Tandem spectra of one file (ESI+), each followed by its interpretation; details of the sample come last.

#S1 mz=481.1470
strong (>30%): 248.0649 [C11H13NaO5+•] 450.1289 [C23H23NaO8+•] 481.1461 [precursor]
medium (5-30%): 67.0710 108.9969 203.0315 [C9H8NaO4+] 211.0355 215.0319 [C10H8NaO4+] 225.0514 230.0539 233.0419 [C10H10NaO5+] 267.0630 [C14H12NaO4+] 269.0774 376.9333 387.9662 435.1031
What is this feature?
Ion C24H26NaO9+, likely [M+Na]+ of C24H26O9; structure open. Retention 428 s.

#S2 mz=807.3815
strong (>30%): 99.0920 [C5H11N2+] 101.1078 [C5H13N2+] 107.0859 [C8H11+] 137.0597 [C8H9O2+]
medium (5-30%): 58.0657 [C3H8N+] 69.0340 [C4H5O+] 81.0701 [C6H9+] 93.0701 [C7H9+] 95.0493 [C6H7O+] 95.0858 [C7H11+] 97.0762 [C5H9N2+] 99.0440 [C5H7O2+] 100.0998 105.0702 [C8H9+] 109.0650 [C7H9O+] 111.0804 [C7H11O+] 121.1013 [C9H13+] 123.0801 [C8H11O+] 139.0752 [C8H11O2+] 147.1163 [C11H15+] 159.1172 [C12H15+] 161.0956 [C11H13O+] 167.0693 179.1069 [C11H15O2+] 207.1015 [C12H15O3+] 299.0663 [C15H11N2O5+] 303.3234 399.1659
Best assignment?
Ion formula C42H55N4O12+; adduct and structure open. Class: Naphthofurans. Retention 429 s.

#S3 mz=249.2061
strong (>30%): 59.0498 [C3H7O+ (C10H22O3 lost)]
medium (5-30%): 57.0707 [C4H9+ (C9H20O4 lost)] 59.9462 72.8767 94.1294
What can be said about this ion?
Ion C13H29O4+, likely [M+H]+ of C13H28O4; structure open. Class: Organooxygen compounds. Retention 432 s.
Ranked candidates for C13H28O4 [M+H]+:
- 25% Tri(propylene glycol) butyl ether, CCCCOCC(C)OCC(C)OCC(C)O
- 9% Tripropylene glycol butyl ether, CCCCOC(CC)OC(C)COC(O)CC
- 4% 1-[1-(2-butoxypropoxy)propan-2-yloxy]propan-2-ol, CCCCOC(C)COCC(C)OCC(C)O
- 62% not listed

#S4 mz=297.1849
strong (>30%): 145.1012 [C11H13+ (C9H12O2 lost)] 195.1165 [C15H15+ (C5H10O2 lost)] 236.1564 [C18H20+•] 251.1792 [C19H23+ (CH2O2 lost)] 297.1849 [precursor]
medium (5-30%): 93.0703 [C7H9+] 95.0857 [C7H11+] 119.0856 [C9H11+ (C11H14O2 lost)] 131.0855 [C10H11+ (C10H14O2 lost)] 157.1014 [C12H13+ (C8H12O2 lost)] 169.1015 [C13H13+ (C7H12O2 lost)] 181.1013 [C14H13+ (C6H12O2 lost)] 183.1169 [C14H15+ (C6H10O2 lost)] 209.1322 [C16H17+ (C4H8O2 lost)] 237.1640 [C18H21+ (C2H4O2 lost)] 282.1618 [C19H22O2+•]
weak (<5%): 50.0583 105.0702 [C8H9+ (C12H16O2 lost)] 107.0860 [C8H11+ (C12H14O2 lost)] 133.1018 [C10H13+ (C10H12O2 lost)] 143.0859 [C11H11+ (C9H14O2 lost)] 211.1481 [C16H19+ (C4H6O2 lost)]
Best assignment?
Ion formula C20H25O2+; adduct and structure open. Class: Prenol lipids. Retention 438 s.

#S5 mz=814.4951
strong (>30%): 109.0650 [C7H9O+] 174.1125 [C8H16NO3+]
medium (5-30%): 83.0496 [C5H7O+] 88.0763 [C4H10NO+] 95.0859 113.0963 [C7H13O+] 257.1746 [C14H25O4+]
weak (<5%): 58.0657 [C3H8N+] 79.0548 [C6H7+] 81.0704 [C6H9+] 87.0447 [C4H7O2+] 98.0969 [C6H12N+] 100.0761 [C5H10NO+] 101.0838 114.0909 [C6H12NO+] 115.0994 116.0707 [C5H10NO2+] 132.1022 [C6H14NO2+] 156.1021 [C8H14NO2+] 213.1486 [C12H21O3+] 303.3427 558.3260
What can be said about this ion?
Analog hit: Turimycin H-5 | COC1C(O)CC(=O)OC(C)CC=CC=CC(O)C(C)CC(CC=O)C1OC1OC(C)C(OC2CC(C)(O)C(OC(=O)CC(C)C)C(C)O2)C(N(C)C)C1O | [M+H]+ | delta +28.0313 | +C2H4. 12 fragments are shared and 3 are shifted. So [M+H]+ of C42H71NO14. Retention 438 s.

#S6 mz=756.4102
strong (>30%): 100.0761 [C5H10NO+] 261.1598 [C15H21N2O2+] 289.1541 [C16H21N2O3+]
medium (5-30%): 86.0971 [C5H12N+] 120.0812 [C8H10N+] 208.1104 [C9H19ClNO2+] 402.2389 [C22H32N3O4+]
weak (<5%): 67.0137 116.1076 [C6H14NO+] 126.0085 233.1653 [C14H21N2O+] 355.1785 522.3154 661.5580 735.2249
Which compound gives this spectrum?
Ion C40H59ClN5O7+, likely [M+H]+ of C40H58ClN5O7; structure open. Class: Carboxylic acids and derivatives. Retention 445 s.
Ranked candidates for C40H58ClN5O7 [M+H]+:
- 48% CC(C)CC(NC(=O)C(CCc1ccccc1)NC(=O)CN1CCOCC1)C(=O)NC(Cc1ccccc1)C(=O)NC(CC(C)C)C(=O)C(C)(Cl)CO
- 31% CC(C)CC(NC(=O)C(CCc1ccccc1)NC(=O)CN1CCOCC1)C(=O)NC(Cc1ccccc1)C(=O)NC(CC(C)C)C(=O)C(C)(O)CCl
- 21% not listed

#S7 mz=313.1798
strong (>30%): 159.0805 [C11H11O+ (C9H14O2 lost)] 185.0959 [C13H13O+ (C7H12O2 lost)] 313.1798 [precursor]
medium (5-30%): 145.0647 [C10H9O+ (C10H16O2 lost)] 157.1011 [C12H13+ (C8H12O3 lost)] 197.0961 [C14H13O+ (C6H12O2 lost)] 211.1112 [C15H15O+ (C5H10O2 lost)] 252.1506 267.1749 [C19H23O+ (CH2O2 lost)]
weak (<5%): 62.8926 94.8824 95.0861 107.0859 131.0853 171.1181 183.1161 197.1340 276.8415
What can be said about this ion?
Ion formula C20H25O3+; adduct and structure open. Class: Prenol lipids. Retention 446 s.

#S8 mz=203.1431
strong (>30%): 133.1013 [C10H13+ (C4H6O lost)] 157.1012 [C12H13+ (C2H6O lost)] 159.0805 [C11H11O+ (C3H8 lost)] 161.0961 [C11H13O+ (C3H6 lost)] 185.1325 [C14H17+ (H2O lost)] 203.1430 [precursor]
medium (5-30%): 71.0496 [C4H7O+ (C10H12 lost)] 85.0649 [C5H9O+ (C9H10 lost)] 105.0701 [C8H9+ (C6H10O lost)] 119.0856 [C9H11+ (C5H8O lost)] 129.0697 [C10H9+ (C4H10O lost)] 131.0853 [C10H11+ (C4H8O lost)] 142.0776 143.0854 [C11H11+ (C3H8O lost)] 145.0647 [C10H9O+ (C4H10 lost)] 145.1015 [C11H13+ (C3H6O lost)] 159.1171 [C12H15+ (C2H4O lost)] 160.0879 161.1323 [C12H17+ (C2H2O lost)] 170.1089 171.0554 175.1119 [C12H15O+ (C2H4 lost)] 185.0959
weak (<5%): 91.0548 95.0859 117.0696 156.0931 170.0726
What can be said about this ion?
Ion formula C14H19O+; adduct and structure open. Retention 447 s.

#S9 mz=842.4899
strong (>30%): 83.0498 [C5H7O+] 85.0289 [C4H5O2+] 99.0444 [C5H7O2+] 107.0858 [C8H11+] 109.0651 [C7H9O+] 111.0807 [C7H11O+] 147.1167 [C11H15+] 165.1270 [C11H17O+] 199.1480 [C15H19+]
medium (5-30%): 71.0497 [C4H7O+] 79.0547 [C6H7+] 95.0861 [C7H11+] 97.0652 [C6H9O+] 105.0702 [C8H9+] 119.0858 [C9H11+] 121.1009 [C9H13+] 123.0807 [C8H11O+] 133.1016 [C10H13+] 143.0706 145.1011 [C11H13+] 159.1170 [C12H15+] 163.1117 [C11H15O+] 171.1163 [C13H15+] 173.1324 [C13H17+] 175.1482 [C13H19+] 187.1487 [C14H19+] 239.1792 257.1888
What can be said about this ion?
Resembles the [M+NH4]+ spectrum of Hexopyranose, 1-O-[3-[(6-deoxyhexopyranosyl)oxy]-27-hydroxy-27,28-dioxours-12-en-28-yl]- (CC1CCC2(C(=O)OC3OC(CO)C(O)C(O)C3O)CCC3(C(=O)O)C(=CCC4C5(C)CCC(OC6OC(C)C(O)C(O)C6O)C(C)(C)C5CCC43C)C2C1C, m/z 812.4791); the precursor differs by +CH2O. (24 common, 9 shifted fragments) Likely C43H68O15, observed as [M+NH4]+. The scaffold is a hypothesis. Retention 448 s.

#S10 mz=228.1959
strong (>30%): 67.0548 [C5H7+ (C8H19NO2 lost)] 81.0704 [C6H9+ (C7H17NO2 lost)] 83.0860 [C6H11+ (C7H15NO2 lost)] 95.0860 [C7H11+ (C6H15NO2 lost)] 109.1015 [C8H13+ (C5H13NO2 lost)]
medium (5-30%): 55.0549 [C4H7+ (C9H19NO2 lost)] 69.0705 [C5H9+ (C8H17NO2 lost)] 79.0546 [C6H7+ (C7H19NO2 lost)] 85.0651 [C5H9O+ (C8H17NO lost)] 93.0704 [C7H9+ (C6H17NO2 lost)] 97.0652 [C6H9O+ (C7H17NO lost)] 97.1016 [C7H13+ (C6H13NO2 lost)] 107.0858 [C8H11+ (C5H15NO2 lost)] 111.0807 [C7H11O+ (C6H15NO lost)] 119.0858 [C9H11+ (C4H15NO2 lost)] 123.1170 [C9H15+ (C4H11NO2 lost)] 133.1013 [C10H13+ (C3H13NO2 lost)] 137.0958 147.1168 [C11H15+ (C2H11NO2 lost)] 149.1325 [C11H17+ (C2H9NO2 lost)] 151.1488 [C11H19+ (C2H7NO2 lost)] 175.1482 [C13H19+ (2 H2O + NH3 lost)] 193.1593 [C13H21O+ (H2O + NH3 lost)] 204.9668
weak (<5%): 57.0705 [C4H9+ (C9H17NO2 lost)] 91.0545 105.0698 [C8H9+ (C5H17NO2 lost)] 163.9401
Identity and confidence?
Ion formula C13H26NO2+; adduct and structure open. Class: Fatty Acyls. Retention 451 s.

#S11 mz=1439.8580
strong (>30%): 100.0760 [C5H10NO+] 261.1597 [C15H21N2O2+] 289.1543 [C16H21N2O3+] 402.2387 [C22H32N3O4+]
medium (5-30%): 120.0807 [C8H10N+] 154.1228 [C9H16NO+] 233.1645 [C14H21N2O+] 521.3124 549.3087 720.4323
weak (<5%): 126.1275 155.1066 [C9H15O2+] 172.1323 186.9389 261.1835 319.2021 324.1250 432.2836 742.4081 1074.2605
Best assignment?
Ion formula C80H115N10O14+; adduct and structure open. Class: Polypeptides. Retention 459 s.
Ranked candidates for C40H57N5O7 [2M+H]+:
- 30% Carfilzomib, CC(C)CC(NC(=O)C(CCc1ccccc1)NC(=O)CN1CCOCC1)C(=O)NC(Cc1ccccc1)C(=O)NC(CC(C)C)C(=O)C1(C)CO1
- 5% CCC(C)C(NC(=O)C(CCc1ccccc1)NC(=O)CN1CCOCC1)C(=O)NC(Cc1ccccc1)C(=O)NC(CC(C)C)C(=O)C1(C)CO1
- 4% CCCCC(NC(=O)C(Cc1ccccc1)NC(=O)C(CC(C)C)NC(=O)C(CCc1ccccc1)NC(=O)CN1CCOCC1)C(=O)C1(C)CO1
- 3% CCC(C)C(NC(=O)C(Cc1ccccc1)NC(=O)C(CC(C)C)NC(=O)C(CCc1ccccc1)NC(=O)CN1CCOCC1)C(=O)C1(C)CO1
- 58% not listed

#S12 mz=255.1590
strong (>30%): 195.1380 [C12H19O2+ (C2H4O2 lost)]
medium (5-30%): 57.0705 [C4H9+ (C10H14O4 lost)] 95.0859 [C7H11+ (C7H12O4 lost)] 109.1016 [C8H13+ (C6H10O4 lost)] 125.0963 [C8H13O+ (C6H10O3 lost)] 135.0804 [C9H11O+ (C5H12O3 lost)] 137.0962 [C9H13O+ (C5H10O3 lost)] 139.0756 [C8H11O2+ (C6H12O2 lost)] 149.1325 [C11H17+ (C3H6O4 lost)] 151.1483 [C11H19+ (C3H4O4 lost)] 167.1431 [C11H19O+ (C3H4O3 lost)] 191.1432 [C13H19O+ (CH2O2 + H2O lost)]
weak (<5%): 59.0497 69.0704 81.0699 83.0861 107.0859 [C8H11+ (C6H12O4 lost)] 111.0805 [C7H11O+ (C7H12O3 lost)] 123.0806 123.1166 135.1174 151.1113 153.0907 175.1476 177.1271 193.1582 [C13H21O+ (CH2O3 lost)] 224.9609 255.1580 [precursor]
Identity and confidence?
Ion C14H23O4+, likely [M+H]+ of C14H22O4; structure open. Retention 466 s.

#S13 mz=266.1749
strong (>30%): 143.0856 [C11H11+ (C4H13NO3 lost)] 145.1011 [C11H13+ (C4H11NO3 lost)] 159.1171 [C12H15+ (C3H9NO3 lost)] 185.1324 [C14H17+ (CH7NO3 lost)] 189.1273 [C13H17O+ (C2H7NO2 lost)] 203.1425 [C14H19O+ (CH5NO2 lost)] 231.1379 [C15H19O2+ (H2O + NH3 lost)]
medium (5-30%): 81.0707 [C6H9+ (C9H15NO3 lost)] 91.0545 [C7H7+ (C8H17NO3 lost)] 93.0701 [C7H9+ (C8H15NO3 lost)] 95.0859 [C7H11+ (C8H13NO3 lost)] 105.0703 [C8H9+ (C7H15NO3 lost)] 107.0856 [C8H11+ (C7H13NO3 lost)] 119.0858 [C9H11+ (C6H13NO3 lost)] 121.1012 [C9H13+ (C6H11NO3 lost)] 129.0701 [C10H9+ (C5H15NO3 lost)] 131.0857 [C10H11+ (C5H13NO3 lost)] 133.1012 [C10H13+ (C5H11NO3 lost)] 157.1012 [C12H13+ (C3H11NO3 lost)] 161.0960 [C11H13O+ (C4H11NO2 lost)] 161.1324 [C12H17+ (C3H7NO3 lost)] 171.0805 [C12H11O+ (C3H13NO2 lost)] 171.1165 [C13H15+ (C2H9NO3 lost)] 173.0963 [C12H13O+ (C3H11NO2 lost)] 175.0752 195.1172 [C15H15+ (H9NO3 lost)] 203.1065 [C13H15O2+ (C2H9NO lost)] 213.1271 [C15H17O+ (2 H2O + NH3 lost)]
Which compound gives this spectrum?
Ion C15H24NO3+, likely [M+NH4]+ of C15H20O3; structure open. Class: Prenol lipids. Retention 474 s.
Ranked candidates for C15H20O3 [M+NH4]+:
- 29% parthenolide, C=C1C(=O)OC2C1CCC(C)=CCCC1(C)OC21
- 4% C=C1C(=O)OC2CC(C)C(CCC(C)=O)=CCC12
- 67% not listed

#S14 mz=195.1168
strong (>30%): 180.0933 [C14H12+•] 195.1168 [precursor]
medium (5-30%): 153.0699 [C12H9+ (C3H6 lost)] 165.0699 [C13H9+ (C2H6 lost)] 167.0854 [C13H11+ (C2H4 lost)]
weak (<5%): 89.0604 117.0695 129.0697 155.0853 [C12H11+ (C3H4 lost)] 166.0781 178.0777 179.0855 [C14H11+ (CH4 lost)] 193.1005
Which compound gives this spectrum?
Ion formula C15H15+; adduct and structure open. Retention 474 s.

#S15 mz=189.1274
strong (>30%): 143.0855 [C11H11+ (C2H6O lost)] 145.1010 [C11H13+ (C2H4O lost)] 161.0960 [C11H13O+ (C2H4 lost)] 171.1166 [C13H15+ (H2O lost)] 189.1272 [precursor]
medium (5-30%): 79.0544 [C6H7+ (C7H10O lost)] 81.0704 [C6H9+ (C7H8O lost)] 91.0546 [C7H7+ (C6H10O lost)] 93.0702 [C7H9+ (C6H8O lost)] 105.0702 [C8H9+ (C5H8O lost)] 117.0700 [C9H9+ (C4H8O lost)] 119.0858 [C9H11+ (C4H6O lost)] 128.0622 [C10H8+•] 129.0697 [C10H9+ (C3H8O lost)] 130.0778 131.0856 [C10H11+ (C3H6O lost)] 133.0649 [C9H9O+ (C4H8 lost)] 133.1012 [C10H13+ (C3H4O lost)] 147.0804 [C10H11O+ (C3H6 lost)] 147.1170 [C11H15+ (C2H2O lost)] 161.1320 [C12H17+ (CO lost)] 165.9823 171.0804
weak (<5%): 67.0547 [C5H7+ (C8H10O lost)] 109.0652 [C7H9O+ (C6H8 lost)] 121.0647 [C8H9O+ (C5H8 lost)] 135.0806 [C9H11O+ (C4H6 lost)] 156.0930
Annotation?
Ion formula C13H17O+; adduct and structure open. Retention 474 s.

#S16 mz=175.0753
strong (>30%): 105.0701 [C8H9+ (C3H2O2 lost)] 129.0700 [C10H9+ (CH2O2 lost)] 131.0856 [C10H11+ (CO2 lost)] 157.1011 175.0755 [precursor]
medium (5-30%): 81.0704 91.0547 [C7H7+ (C4H4O2 lost)] 119.0858 [C9H11+ (C2O2 lost)] 121.0650 [C8H9O+ (C3H2O lost)] 128.0621 [C10H8+•] 133.1011 142.0776 147.0560 147.0804 [C10H11O+ (CO lost)] 147.1167 157.0651 [C11H9O+ (H2O lost)]
weak (<5%): 79.0549 93.0702 95.0859 116.0622 117.0704 128.9866 132.0445 133.0647 [C9H9O+ (C2H2O lost)] 133.0842 145.0656 152.0030 160.0634
Which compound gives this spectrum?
Ion formula C11H11O2+; adduct and structure open. Retention 474 s.

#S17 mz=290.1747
strong (>30%): 185.1321 [C14H17+ (C3H7NO3 lost)] 231.1378 [C15H19O2+ (C2H5NO lost)]
medium (5-30%): 60.0450 [C2H6NO+] 81.0706 [C6H9+] 119.0857 [C9H11+ (C8H13NO3 lost)] 143.0860 [C11H11+ (C6H13NO3 lost)] 145.1010 [C11H13+ (C6H11NO3 lost)] 151.0752 [C9H11O2+ (C8H13NO lost)] 157.1017 [C12H13+ (C5H11NO3 lost)] 175.0758 [C11H11O2+ (C6H13NO lost)] 195.1172 [C15H15+ (C2H9NO3 lost)] 213.1276 [C15H17O+ (C2H7NO2 lost)] 248.1633 290.1741 [precursor]
weak (<5%): 84.1069 91.0993 105.0703 [C8H9+ (C9H15NO3 lost)] 128.9612 131.0855 [C10H11+ (C7H13NO3 lost)] 159.1175 [C12H15+ (C5H9NO3 lost)] 193.9956 203.1438 [C14H19O+ (C3H5NO2 lost)]
Which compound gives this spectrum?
Ion formula C17H24NO3+; adduct and structure open. Retention 474 s.

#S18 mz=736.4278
strong (>30%): 100.0760 [C5H10NO+] 144.0654 [C6H10NO3+]
medium (5-30%): 86.0970 [C5H12N+] 117.0700 [C9H9+] 120.0810 [C8H10N+] 261.1602 [C15H21N2O2+] 277.1542 [C15H21N2O3+] 303.3371 418.2317
weak (<5%): 72.0470 126.0555 172.0122 289.1556 405.6584 582.3273
Which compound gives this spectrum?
Ion C40H58N5O8+, likely [M+H]+ of C40H57N5O8; structure open. Retention 475 s.
Ranked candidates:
- 12% CC(C)CC(NC(=O)C(CCc1ccccc1)NC(=O)C[N+]1([O-])CCOCC1)C(=O)NC(Cc1ccccc1)C(=O)NC(CC(C)C)C(=O)C1(C)CO1 as [M+H]+ (in silico)
- 4% CC(C)CC(NC(=O)C(CCc1ccccc1)NC(=O)CN1CCOCC1)C(=O)NC(Cc1ccccc1)C(=O)NC(CC(C)C)C(=O)C1(CO)CO1 as [M+H]+
- 3% COC(=O)C=CC(CC(C)C)NC(=O)C(Cc1ccccc1)NC(=O)C(CC(C)C)NC(=O)C(CCc1ccccc1)NC(=O)C[N+]1([O-])CCOCC1 as [M+H]+ (in silico)
- 3% CC(C)CC(NC(=O)C(CCc1ccccc1)NC(=O)C[N+]1([O-])CCOCC1)C(=O)NC(Cc1ccccc1)C(=O)NC(CC(C)C)C(=O)C(C)(O)CO as [M+H-H2O]+ (in silico)
- 78% not listed

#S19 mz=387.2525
strong (>30%): 387.2525 [precursor]
medium (5-30%): 81.0704 [C6H9+] 93.0703 [C7H9+] 95.0859 [C7H11+] 105.0702 [C8H9+] 107.0858 [C8H11+] 109.1015 [C8H13+] 121.1013 [C9H13+] 133.1013 [C10H13+] 135.1168 [C10H15+] 145.1012 [C11H13+] 147.1167 [C11H15+] 149.1324 [C11H17+] 159.1168 [C12H15+] 161.1324 [C12H17+] 173.1325 [C13H17+] 255.2105 [C19H27+ (C5H8O4 lost)] 351.2316 [C24H31O2+ (2 H2O lost)] 369.2421 [C24H33O3+ (H2O lost)]
weak (<5%): 67.0548 [C5H7+] 79.0547 [C6H7+] 119.0857 [C9H11+] 131.0854 [C10H11+] 161.0965 [C11H13O+] 175.1482 [C13H19+] 187.1481 [C14H19+] 243.1376 [C16H19O2+ (C8H16O2 lost)] 333.2203
What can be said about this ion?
Neutral formula C24H34O4 ([M+H]+); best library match Bufalin, SMILES CC12CCC(O)CC1CCC1C2CCC2(C)C(c3ccc(=O)oc3)CCC12O. Class: Steroids and steroid derivatives. Retention 477 s.

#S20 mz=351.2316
strong (>30%): 135.1171 [C10H15+] 161.1330 [C12H17+ (C12H14O2 lost)] 351.2319 [precursor]
medium (5-30%): 79.0547 [C6H7+] 81.0703 [C6H9+] 93.0706 [C7H9+] 95.0860 [C7H11+] 105.0699 [C8H9+] 107.0859 [C8H11+] 109.1014 [C8H13+] 119.0860 [C9H11+] 121.1019 [C9H13+] 123.0446 [C7H7O2+] 131.0858 [C10H11+] 133.1014 [C10H13+] 145.1011 [C11H13+] 147.1167 [C11H15+] 149.1324 [C11H17+] 157.1014 [C12H13+ (C12H18O2 lost)] 159.1169 [C12H15+ (C12H16O2 lost)] 171.1163 [C13H15+ (C11H16O2 lost)] 173.1321 [C13H17+ (C11H14O2 lost)] 185.1325 [C14H17+ (C10H14O2 lost)] 187.1466 199.1480 [C15H19+ (C9H12O2 lost)] 269.1522 305.2268 [C23H29+ (CH2O2 lost)] 333.2195
Which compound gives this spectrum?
Ion formula C24H31O2+; adduct and structure open. May be an in-source fragment of S19. Retention 479 s.

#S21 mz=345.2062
strong (>30%): 159.0802 [C11H11O+ (C10H18O3 lost)] 199.1121 [C14H15O+ (C7H14O3 lost)] 285.1480 [C18H21O3+ (C3H8O lost)] 327.1950 [C21H27O3+ (H2O lost)] 345.2052 [precursor]
medium (5-30%): 133.0645 [C9H9O+] 145.0645 [C10H9O+] 173.0955 [C12H13O+ (C9H16O3 lost)] 185.1329 [C14H17+ (C7H12O4 lost)] 217.1219 [C14H17O2+ (C7H12O2 lost)] 221.1228 239.1429 [C17H19O+ (C4H10O3 lost)] 273.1477 281.1895 [C20H25O+ (CH2O2 + H2O lost)] 299.1643 [C19H23O3+ (C2H6O lost)] 319.9195
Identity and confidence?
Ion C21H29O4+, likely [M+H]+ of C21H28O4; structure open. Retention 484 s.
Ranked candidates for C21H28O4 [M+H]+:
- 8% Methyl 15-hydroxy-7-oxodehydroabietate, COC(=O)C1(C)CCCC2(C)c3ccc(C(C)(C)O)cc3C(=O)CC12
- 7% CC(C)c1cc2c(cc1C(=O)O)C1(C)CCCC(C)(C(=O)O)C1CC2
- 4% CC12CCC3c4ccc(O)cc4CCC3C1C(CCC(=O)O)CC2O
- 3% CCC(C)(O)c1ccc2c(c1)C(=O)CC1C(C)(C(=O)O)CCCC21C (in silico)
- 78% not listed

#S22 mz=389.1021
strong (>30%): 107.0495 [C7H7O+] 255.0651 [C15H11O4+ (C8H6O2 lost)]
medium (5-30%): 389.1020 [precursor]
weak (<5%): 137.0233 199.0756 227.0703
Best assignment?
Ion C23H17O6+, likely [M+H]+ of C23H16O6; structure open. Class: Isoflavonoids. Retention 487 s.

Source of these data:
MS platform: Q Exactive HF
Preparation in this study: Natural product standards at 5 ug/mL; DDA LC-MS/MS on Q Exactive HF with stepped normalized collision energy 20-30-40.
Run details: material: natural product standards; run type: standard; dose: 5 ug/mL; method: DDA, stepped NCE 20-30-40, Q Exactive HF
Project: CMFI Mass Spec Seminar Test Data
Keywords: Natural Products
